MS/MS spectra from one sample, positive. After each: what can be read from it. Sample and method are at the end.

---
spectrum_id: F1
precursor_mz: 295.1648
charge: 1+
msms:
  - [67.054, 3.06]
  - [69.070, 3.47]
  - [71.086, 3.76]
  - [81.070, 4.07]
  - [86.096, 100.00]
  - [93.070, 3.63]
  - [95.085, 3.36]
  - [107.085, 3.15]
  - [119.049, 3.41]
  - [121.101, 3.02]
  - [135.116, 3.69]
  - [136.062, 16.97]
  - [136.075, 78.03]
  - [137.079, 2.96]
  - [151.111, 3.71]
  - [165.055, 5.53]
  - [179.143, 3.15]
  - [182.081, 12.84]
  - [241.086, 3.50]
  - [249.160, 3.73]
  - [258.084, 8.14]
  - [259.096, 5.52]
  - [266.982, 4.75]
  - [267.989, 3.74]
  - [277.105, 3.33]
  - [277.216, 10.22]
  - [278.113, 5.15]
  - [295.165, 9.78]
Fragment formulas: 182.081 C9H12NO3+, 165.055 C9H9O3+, 136.075 C8H10NO+, 86.096 C5H12N+, 81.070 C6H9+. C15H23N2O4+; most likely C15H22N2O4 as [M+H]+. No structure assigned. Class: Carboxylic acids and derivatives. Retention 1.2 min.

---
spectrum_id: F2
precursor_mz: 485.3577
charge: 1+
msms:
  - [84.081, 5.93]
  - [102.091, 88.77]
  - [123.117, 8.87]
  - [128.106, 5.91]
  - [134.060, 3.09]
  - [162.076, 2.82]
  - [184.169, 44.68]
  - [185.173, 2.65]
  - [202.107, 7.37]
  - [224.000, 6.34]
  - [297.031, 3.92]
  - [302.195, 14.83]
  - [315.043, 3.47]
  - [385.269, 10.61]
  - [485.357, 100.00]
C26H49N2O6+; most likely C26H48N2O6 as [M+H]+. No structure assigned. Class: Piperidines. Retention 1.2 min.
Candidates for C26H48N2O6 [M+H]+, with the chance of each: 49% CC1(C)CC(OC(=O)CCC(=O)OC2CC(C)(C)N(CCO)C(C)(C)C2)CC(C)(C)N1CCO | 5% CCON1C(C)(C)CC(OC(=O)CCC(=O)OC2CC(C)(C)N(OCC)C(C)(C)C2)CC1(C)C | 46% none of these

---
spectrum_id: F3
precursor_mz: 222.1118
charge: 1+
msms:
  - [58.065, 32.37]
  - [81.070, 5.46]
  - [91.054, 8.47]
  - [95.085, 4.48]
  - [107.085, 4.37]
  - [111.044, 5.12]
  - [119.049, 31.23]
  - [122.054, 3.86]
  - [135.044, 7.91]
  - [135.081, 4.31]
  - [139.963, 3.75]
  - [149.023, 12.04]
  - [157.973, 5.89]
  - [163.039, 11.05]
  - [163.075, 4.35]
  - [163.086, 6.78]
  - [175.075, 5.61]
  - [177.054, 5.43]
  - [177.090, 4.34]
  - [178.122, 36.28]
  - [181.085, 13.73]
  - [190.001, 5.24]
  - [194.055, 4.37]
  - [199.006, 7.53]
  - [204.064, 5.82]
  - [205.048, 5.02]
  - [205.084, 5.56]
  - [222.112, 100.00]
The ion is C12H16NO3+. Retention 1.2 min.

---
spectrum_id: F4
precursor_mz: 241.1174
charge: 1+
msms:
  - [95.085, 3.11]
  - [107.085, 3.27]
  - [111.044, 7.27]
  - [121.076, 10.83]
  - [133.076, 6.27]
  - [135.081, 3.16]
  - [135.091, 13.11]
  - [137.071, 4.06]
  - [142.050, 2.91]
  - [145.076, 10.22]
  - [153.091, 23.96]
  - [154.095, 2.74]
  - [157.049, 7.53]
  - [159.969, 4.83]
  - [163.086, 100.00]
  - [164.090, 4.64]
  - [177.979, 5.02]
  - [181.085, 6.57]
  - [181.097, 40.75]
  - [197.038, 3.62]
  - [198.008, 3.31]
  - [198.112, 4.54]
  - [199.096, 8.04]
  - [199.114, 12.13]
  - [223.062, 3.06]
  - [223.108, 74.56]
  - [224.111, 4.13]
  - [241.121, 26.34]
C11H17N2O4+; most likely C11H16N2O4 as [M+H]+. No structure assigned. Retention 1.2 min.

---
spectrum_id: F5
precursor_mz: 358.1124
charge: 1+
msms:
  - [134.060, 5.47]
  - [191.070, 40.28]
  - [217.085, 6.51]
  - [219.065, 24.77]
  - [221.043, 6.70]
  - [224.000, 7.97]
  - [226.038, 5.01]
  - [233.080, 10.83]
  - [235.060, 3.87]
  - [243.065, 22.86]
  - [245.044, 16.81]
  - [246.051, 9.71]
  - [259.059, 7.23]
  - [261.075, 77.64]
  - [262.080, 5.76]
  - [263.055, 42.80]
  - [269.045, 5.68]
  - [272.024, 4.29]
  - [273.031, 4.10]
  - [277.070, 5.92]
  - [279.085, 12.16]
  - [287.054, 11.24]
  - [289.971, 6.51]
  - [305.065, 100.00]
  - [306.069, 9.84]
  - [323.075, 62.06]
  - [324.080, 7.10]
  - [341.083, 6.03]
C15H20NO9+; most likely C15H16O9 as [M+NH4]+. No structure assigned. Retention 1.2 min.

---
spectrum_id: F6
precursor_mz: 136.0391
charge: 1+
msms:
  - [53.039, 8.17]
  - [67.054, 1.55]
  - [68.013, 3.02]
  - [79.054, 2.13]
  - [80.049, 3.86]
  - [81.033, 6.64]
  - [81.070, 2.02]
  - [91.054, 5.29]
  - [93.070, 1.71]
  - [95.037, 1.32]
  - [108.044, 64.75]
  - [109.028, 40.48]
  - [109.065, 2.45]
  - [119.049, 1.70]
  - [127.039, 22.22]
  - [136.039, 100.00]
The ion is C7H6NO2+. Retention 1.4 min.

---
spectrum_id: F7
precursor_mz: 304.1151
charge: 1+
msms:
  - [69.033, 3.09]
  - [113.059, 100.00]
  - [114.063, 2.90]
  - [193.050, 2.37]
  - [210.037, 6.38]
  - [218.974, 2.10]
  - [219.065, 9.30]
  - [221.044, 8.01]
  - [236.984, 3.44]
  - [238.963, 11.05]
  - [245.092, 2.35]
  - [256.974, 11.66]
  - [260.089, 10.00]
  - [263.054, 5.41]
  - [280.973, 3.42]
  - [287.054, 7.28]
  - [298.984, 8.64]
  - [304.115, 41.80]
C14H19NNaO5+; most likely C14H19NO5 as [M+Na]+. No structure assigned. Retention 1.4 min.

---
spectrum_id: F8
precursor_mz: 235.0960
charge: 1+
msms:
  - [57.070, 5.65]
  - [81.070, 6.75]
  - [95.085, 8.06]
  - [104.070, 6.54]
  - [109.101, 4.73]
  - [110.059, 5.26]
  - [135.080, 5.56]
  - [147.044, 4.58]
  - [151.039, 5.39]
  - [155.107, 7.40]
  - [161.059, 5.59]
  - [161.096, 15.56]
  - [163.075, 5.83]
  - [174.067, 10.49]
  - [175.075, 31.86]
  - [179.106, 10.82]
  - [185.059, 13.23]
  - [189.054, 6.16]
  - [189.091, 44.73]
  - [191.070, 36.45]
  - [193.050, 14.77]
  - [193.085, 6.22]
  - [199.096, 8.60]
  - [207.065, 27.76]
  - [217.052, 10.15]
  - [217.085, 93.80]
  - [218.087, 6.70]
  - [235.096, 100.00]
Fragments: 217.085 C13H13O3+, 207.065 C11H11O4+, 191.070 C11H11O3+, 189.091 C12H13O2+, 175.075 C11H11O2+, 161.096 C11H13O+. C13H15O4+; most likely C13H14O4 as [M+H]+. No structure assigned. Retention 1.5 min.

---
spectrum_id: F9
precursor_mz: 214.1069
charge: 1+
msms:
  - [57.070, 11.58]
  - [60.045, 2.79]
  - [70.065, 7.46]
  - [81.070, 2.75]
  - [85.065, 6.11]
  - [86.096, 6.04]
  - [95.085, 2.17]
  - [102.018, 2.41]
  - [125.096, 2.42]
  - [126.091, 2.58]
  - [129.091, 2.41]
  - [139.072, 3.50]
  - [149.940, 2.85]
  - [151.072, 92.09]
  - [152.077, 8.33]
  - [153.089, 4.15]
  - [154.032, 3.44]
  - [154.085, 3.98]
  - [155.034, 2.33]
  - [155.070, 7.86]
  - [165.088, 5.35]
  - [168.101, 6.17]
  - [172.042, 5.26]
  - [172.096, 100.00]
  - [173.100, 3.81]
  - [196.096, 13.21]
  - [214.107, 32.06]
The ion is C10H16NO4+. Retention 1.5 min.

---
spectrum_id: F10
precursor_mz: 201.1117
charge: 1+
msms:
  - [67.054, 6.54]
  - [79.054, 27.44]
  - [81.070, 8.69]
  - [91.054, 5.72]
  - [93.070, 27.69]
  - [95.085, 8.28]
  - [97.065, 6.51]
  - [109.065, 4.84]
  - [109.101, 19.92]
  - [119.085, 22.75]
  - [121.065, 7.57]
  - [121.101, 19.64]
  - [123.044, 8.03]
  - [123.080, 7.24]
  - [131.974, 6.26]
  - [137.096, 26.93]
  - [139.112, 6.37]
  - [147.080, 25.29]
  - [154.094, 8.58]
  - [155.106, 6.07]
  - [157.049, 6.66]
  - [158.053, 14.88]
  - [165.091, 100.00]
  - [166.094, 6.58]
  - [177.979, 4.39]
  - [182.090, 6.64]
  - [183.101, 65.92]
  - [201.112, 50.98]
The ion is C10H17O4+. Retention 1.5 min.

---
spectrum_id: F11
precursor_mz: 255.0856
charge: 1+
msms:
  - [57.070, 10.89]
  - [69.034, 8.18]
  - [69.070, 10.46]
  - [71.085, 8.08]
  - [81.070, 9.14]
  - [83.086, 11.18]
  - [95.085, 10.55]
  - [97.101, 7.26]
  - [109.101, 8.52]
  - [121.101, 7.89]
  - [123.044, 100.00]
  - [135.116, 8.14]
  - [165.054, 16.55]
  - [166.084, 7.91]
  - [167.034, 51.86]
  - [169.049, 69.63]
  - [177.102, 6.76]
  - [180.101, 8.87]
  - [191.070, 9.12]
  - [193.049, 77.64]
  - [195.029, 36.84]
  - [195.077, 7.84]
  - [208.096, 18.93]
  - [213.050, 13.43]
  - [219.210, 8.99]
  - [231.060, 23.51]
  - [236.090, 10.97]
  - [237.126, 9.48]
C12H15O6+; most likely C12H14O6 as [M+H]+. No structure assigned. Retention 1.6 min.
Candidates for C12H14O6 [M+H]+, with the chance of each: 11% CC(O)CC(=O)c1c(O)cc(O)cc1CC(=O)O (in silico) | 89% none of these

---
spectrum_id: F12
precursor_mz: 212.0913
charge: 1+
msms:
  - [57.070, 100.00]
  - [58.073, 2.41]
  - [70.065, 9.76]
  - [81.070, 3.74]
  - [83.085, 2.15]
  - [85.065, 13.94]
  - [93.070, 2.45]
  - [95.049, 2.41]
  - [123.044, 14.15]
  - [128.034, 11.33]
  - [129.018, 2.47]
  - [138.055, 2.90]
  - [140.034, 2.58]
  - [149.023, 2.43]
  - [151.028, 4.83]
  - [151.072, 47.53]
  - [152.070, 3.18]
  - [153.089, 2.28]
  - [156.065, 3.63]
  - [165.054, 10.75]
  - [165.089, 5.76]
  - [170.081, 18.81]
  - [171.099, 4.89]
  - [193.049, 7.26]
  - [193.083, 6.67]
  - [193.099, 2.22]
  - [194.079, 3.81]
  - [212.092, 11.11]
Main product ions: 170.081 C8H12NO3+, 123.044 C7H7O2+, 85.065 C5H9O+, 57.070 C4H9+. The ion is C10H14NO4+. Retention 1.6 min.

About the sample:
Organism or sample type: Alternaria
Instrument: Q Exactive
Material: fungal culture extract
Method: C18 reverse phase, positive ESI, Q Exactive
Extract: ethyl acetate
Time: 3 weeks
Data set: Chemical and Genetic Fungal Diversity
Accession: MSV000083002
